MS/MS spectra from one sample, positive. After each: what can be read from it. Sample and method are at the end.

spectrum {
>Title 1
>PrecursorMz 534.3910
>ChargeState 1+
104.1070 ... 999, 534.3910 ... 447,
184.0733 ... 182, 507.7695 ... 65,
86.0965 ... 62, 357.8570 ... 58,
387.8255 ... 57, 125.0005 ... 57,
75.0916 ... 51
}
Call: Composition C28H57NO6P+; not identified further. Likely class: Glycerophospholipids. (p = 0.99).
Assigned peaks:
  534.3910: precursor
  184.0733: C5H15NO4P+
  125.0005: C2H6O4P+
  104.1070: C5H14NO+
  86.0965: C5H12N+

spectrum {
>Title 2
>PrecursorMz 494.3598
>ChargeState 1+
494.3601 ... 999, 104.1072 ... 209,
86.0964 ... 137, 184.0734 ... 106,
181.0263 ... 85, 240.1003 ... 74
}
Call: [M+H]+ of LPC O-17:1, C25H52NO6P. (p = 0.92).
Assigned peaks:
  494.3601: precursor
  240.1003: C8H19NO5P+
  184.0734: C5H15NO4P+
  181.0263: C5H10O5P+
  104.1072: C5H14NO+
  86.0964: C5H12N+

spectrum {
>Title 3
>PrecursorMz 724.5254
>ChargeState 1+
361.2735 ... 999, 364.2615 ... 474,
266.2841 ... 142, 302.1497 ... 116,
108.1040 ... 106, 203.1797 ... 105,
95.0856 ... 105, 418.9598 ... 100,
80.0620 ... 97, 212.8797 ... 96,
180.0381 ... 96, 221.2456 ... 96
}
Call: Composition C41H75NO7P+; not identified further. Likely class: Glycerophospholipids. (p = 1.00).
Assigned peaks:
  364.2615: C18H39NO4P+
  361.2735: C23H37O3+
  266.2841: C18H36N+
  203.1797: C15H23+
  95.0856: C7H11+

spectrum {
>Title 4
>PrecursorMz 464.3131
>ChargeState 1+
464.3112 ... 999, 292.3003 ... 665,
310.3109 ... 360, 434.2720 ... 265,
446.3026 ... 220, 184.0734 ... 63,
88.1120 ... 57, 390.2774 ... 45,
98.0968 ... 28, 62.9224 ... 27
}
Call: [M+H]+ of LPE O-18:2, C23H46NO6P. (p = 0.92).
Assigned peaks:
  464.3112: precursor
  446.3026: C23H45NO5P+ loss of H2O
  390.2774: C20H41NO4P+ loss of C3H6O2
  310.3109: C20H40NO+
  292.3003: C20H38N+
  184.0734: C5H15NO4P+
  98.0968: C6H12N+
  88.1120: C5H14N+

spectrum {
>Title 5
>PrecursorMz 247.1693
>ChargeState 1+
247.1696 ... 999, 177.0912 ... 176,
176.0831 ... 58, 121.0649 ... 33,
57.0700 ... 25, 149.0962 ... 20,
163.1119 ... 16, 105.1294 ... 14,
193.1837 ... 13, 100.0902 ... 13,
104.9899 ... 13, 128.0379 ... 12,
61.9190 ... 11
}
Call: Composition C16H23O2+; not identified further. (p = 0.93).
Assigned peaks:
  247.1696: precursor
  177.0912: C11H13O2+ loss of C5H10
  176.0831: C11H12O2+•
  163.1119: C11H15O+ loss of C5H8O
  149.0962: C10H13O+ loss of C6H10O
  121.0649: C8H9O+
  57.0700: C4H9+
